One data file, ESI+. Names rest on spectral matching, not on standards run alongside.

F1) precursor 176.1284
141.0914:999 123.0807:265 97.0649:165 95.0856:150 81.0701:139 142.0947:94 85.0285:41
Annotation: Likely formula C8H14O3 ([M+NH4]+, ion C8H18NO3+). It comes off at 88 s.

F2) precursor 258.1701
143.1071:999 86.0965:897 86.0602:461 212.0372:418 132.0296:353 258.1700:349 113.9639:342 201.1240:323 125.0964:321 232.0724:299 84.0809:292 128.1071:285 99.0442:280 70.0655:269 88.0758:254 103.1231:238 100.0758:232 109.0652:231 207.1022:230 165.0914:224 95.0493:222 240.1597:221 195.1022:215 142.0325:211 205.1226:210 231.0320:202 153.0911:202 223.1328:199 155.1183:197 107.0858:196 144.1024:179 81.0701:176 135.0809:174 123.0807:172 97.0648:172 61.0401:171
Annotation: Peaks explained: 165.0914 C10H13O2+, 143.1071 C8H15O2+, 125.0964 C8H13O+, 109.0652 C7H9O+, 99.0442 C5H7O2+, 95.0493 C6H7O+. Composition C13H24NO4+; not identified further. It comes off at 88 s.

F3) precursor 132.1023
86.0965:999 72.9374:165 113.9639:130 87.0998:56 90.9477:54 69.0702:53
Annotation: Likely formula C6H13NO2 ([M+H]+, ion C6H14NO2+). Likely class: Carboxylic acids and derivatives. It comes off at 89 s.
Structure candidates for C6H13NO2 [M+H]+, most likely first: Leucine, CC(C)CC(N)C(=O)O (23%); Isoleucine, CCC(C)C(N)C(=O)O (12%); Norleucine, CCCCC(N)C(=O)O (5%); something else (60%)

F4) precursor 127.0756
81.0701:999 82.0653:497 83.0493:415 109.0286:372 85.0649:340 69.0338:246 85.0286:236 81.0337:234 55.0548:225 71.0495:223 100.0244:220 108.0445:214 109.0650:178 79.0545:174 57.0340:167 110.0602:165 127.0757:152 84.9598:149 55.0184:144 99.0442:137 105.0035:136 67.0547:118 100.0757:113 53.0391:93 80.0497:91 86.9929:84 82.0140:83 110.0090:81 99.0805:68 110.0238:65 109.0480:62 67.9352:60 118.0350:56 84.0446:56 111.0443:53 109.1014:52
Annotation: Composition C7H11O2+; not identified further. It comes off at 90 s.

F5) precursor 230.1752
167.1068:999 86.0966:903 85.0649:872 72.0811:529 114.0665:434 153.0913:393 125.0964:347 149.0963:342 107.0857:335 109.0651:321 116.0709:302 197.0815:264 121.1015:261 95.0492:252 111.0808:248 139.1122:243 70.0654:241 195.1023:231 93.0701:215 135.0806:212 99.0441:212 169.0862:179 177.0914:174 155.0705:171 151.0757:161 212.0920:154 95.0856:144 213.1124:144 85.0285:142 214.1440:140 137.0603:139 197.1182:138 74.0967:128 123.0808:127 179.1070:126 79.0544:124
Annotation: Fragments: 167.1068 C10H15O2+, 153.0913 C9H13O2+, 149.0963 C10H13O+, 125.0964 C8H13O+, 107.0857 C8H11+, 85.0649 C5H9O+. Composition C12H24NO3+; not identified further. It comes off at 90 s.

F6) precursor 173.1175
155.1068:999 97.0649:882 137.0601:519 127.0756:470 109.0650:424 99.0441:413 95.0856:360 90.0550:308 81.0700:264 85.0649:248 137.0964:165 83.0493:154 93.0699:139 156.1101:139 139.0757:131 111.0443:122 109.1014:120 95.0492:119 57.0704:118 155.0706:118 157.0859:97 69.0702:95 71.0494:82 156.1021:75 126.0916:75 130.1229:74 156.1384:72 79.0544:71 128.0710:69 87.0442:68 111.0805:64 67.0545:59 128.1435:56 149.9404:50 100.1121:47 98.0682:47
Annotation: Likely formula C9H16O3 ([M+H]+, ion C9H17O3+). It comes off at 93 s.

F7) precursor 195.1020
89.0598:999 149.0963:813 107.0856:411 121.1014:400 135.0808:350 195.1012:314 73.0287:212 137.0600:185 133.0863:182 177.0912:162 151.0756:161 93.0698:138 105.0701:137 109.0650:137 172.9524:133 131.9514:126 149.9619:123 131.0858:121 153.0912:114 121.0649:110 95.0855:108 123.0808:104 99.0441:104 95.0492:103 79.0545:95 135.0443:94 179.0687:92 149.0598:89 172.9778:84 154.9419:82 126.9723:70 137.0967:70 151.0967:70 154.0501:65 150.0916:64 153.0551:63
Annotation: Composition C11H15O3+; not identified further. It comes off at 94 s.

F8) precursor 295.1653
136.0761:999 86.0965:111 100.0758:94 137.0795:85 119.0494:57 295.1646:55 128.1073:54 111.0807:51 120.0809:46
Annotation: C15H22N2O4, [M+H]+: H-Tyr-Leu-OH or an isomer (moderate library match). CC(C)CC(NC(=O)C(N)Cc1ccc(O)cc1)C(=O)O The isomer H-Tyr-Ile-OH (CCC(C)C(NC(=O)C(N)Cc1ccc(O)cc1)C(=O)O) fits about as well. Compound class: Carboxylic acids and derivatives. It comes off at 94 s.

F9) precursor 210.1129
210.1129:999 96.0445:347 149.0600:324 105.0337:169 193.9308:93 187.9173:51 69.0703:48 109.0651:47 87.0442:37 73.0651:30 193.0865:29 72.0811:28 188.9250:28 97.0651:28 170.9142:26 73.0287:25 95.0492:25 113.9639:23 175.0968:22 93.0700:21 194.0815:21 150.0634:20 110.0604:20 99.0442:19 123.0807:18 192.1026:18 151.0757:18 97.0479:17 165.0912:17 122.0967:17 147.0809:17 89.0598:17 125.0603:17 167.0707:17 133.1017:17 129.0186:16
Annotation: Fragments: 149.0600 C9H9O2+, 105.0337 C7H5O+, 96.0445 C5H6NO+. Composition C11H16NO3+; not identified further. It comes off at 98 s.
Structure candidates for C11H15NO3 [M+H]+, most likely first: N,N-bis(2-hydroxyethyl)benzamide, O=C(c1ccccc1)N(CCO)CCO (22%); something else (78%)

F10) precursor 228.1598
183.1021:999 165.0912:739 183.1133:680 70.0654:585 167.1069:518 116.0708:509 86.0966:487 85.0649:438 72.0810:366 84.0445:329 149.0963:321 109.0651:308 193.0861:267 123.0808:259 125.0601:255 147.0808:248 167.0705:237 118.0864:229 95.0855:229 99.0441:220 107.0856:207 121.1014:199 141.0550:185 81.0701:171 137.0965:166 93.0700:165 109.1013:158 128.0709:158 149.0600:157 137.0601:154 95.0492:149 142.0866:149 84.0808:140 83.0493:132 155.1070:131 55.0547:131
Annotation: Main product ions: 183.1021 C10H15O3+, 167.1069 C10H15O2+, 165.0912 C10H13O2+, 149.0963 C10H13O+, 109.0651 C7H9O+, 85.0649 C5H9O+. Composition C12H22NO3+; not identified further. It comes off at 99 s.

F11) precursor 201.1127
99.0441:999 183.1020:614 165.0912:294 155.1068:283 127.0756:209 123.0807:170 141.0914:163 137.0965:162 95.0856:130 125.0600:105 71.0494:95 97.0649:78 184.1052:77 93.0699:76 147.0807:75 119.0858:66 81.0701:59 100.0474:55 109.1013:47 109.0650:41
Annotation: Fragment formulas: 183.1020 C10H15O3+, 165.0912 C10H13O2+, 99.0441 C5H7O2+. Likely formula C10H16O4 ([M+H]+, ion C10H17O4+). It comes off at 99 s.
Structure candidates for C10H16O4 [M+H]+, most likely first: 6,9-dioxo-decanoic acid, CC(=O)CCC(=O)CCCCC(=O)O (31%); something else (69%)

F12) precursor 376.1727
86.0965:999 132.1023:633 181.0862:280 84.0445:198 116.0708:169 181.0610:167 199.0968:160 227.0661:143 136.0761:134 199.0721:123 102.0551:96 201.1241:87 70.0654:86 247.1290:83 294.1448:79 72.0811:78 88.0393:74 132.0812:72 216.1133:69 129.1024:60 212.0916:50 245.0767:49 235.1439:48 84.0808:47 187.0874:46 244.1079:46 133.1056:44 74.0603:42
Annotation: Peaks explained: 181.0862 C10H13O3+, 132.1023 C6H14NO2+, 86.0965 C5H12N+, 84.0445 C4H6NO+. Likely formula C15H25N3O8 ([M+H]+, ion C15H26N3O8+). It comes off at 102 s.

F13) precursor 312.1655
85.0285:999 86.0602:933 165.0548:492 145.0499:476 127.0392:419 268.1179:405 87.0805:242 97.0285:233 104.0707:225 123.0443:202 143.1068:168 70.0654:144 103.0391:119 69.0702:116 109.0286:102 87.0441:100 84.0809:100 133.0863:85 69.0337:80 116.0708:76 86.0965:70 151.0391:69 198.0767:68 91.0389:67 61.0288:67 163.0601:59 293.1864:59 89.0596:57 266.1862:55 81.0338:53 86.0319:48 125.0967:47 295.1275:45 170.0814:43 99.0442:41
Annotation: Composition C12H26NO8+; not identified further. It comes off at 102 s.

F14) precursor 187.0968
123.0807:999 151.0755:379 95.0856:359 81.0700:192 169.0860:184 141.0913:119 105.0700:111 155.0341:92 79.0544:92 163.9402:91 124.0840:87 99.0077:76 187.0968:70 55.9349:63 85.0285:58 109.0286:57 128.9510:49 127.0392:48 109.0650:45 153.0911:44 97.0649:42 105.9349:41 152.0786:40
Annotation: Composition C9H15O4+; not identified further. It comes off at 103 s.

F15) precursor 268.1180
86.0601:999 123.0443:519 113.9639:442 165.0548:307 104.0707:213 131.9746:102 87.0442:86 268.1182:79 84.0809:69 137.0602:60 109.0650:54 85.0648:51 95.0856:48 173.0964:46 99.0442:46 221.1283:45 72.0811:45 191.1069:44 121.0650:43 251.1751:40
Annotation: Assigned ions: 165.0548 C9H9O3+, 123.0443 C7H7O2+, 86.0601 C4H8NO+. Likely formula C13H17NO5 ([M+H]+, ion C13H18NO5+). Likely class: Carboxylic acids and derivatives. It comes off at 104 s.
Structure candidates for C13H17NO5 [M+H]+, most likely first: O=C(O)CCCNC(=O)CCc1ccc(O)c(O)c1 (in silico) (22%); something else (78%)

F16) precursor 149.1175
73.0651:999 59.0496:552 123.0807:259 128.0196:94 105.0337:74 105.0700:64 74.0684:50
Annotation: Peaks explained: 73.0651 C4H9O+, 59.0496 C3H7O+. Likely formula C7H16O3 ([M+H]+, ion C7H17O3+). Likely class: Organooxygen compounds. It comes off at 104 s.

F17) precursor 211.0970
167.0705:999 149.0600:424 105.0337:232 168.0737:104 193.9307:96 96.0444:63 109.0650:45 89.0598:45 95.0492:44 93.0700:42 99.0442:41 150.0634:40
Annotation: Assigned ions: 167.0705 C9H11O3+, 149.0600 C9H9O2+. Likely formula C11H14O4 ([M+H]+, ion C11H15O4+). It comes off at 105 s.

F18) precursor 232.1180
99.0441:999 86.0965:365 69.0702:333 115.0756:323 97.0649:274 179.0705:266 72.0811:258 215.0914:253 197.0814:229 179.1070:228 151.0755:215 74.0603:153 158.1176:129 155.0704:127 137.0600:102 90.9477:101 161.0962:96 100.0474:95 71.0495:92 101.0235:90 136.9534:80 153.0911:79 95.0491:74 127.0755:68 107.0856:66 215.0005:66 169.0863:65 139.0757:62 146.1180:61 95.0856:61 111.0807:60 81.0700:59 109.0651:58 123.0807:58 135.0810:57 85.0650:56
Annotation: Composition C10H18NO5+; not identified further. It comes off at 105 s.

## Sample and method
Organism: Homo sapiens
Instrument: Q Exactive
Study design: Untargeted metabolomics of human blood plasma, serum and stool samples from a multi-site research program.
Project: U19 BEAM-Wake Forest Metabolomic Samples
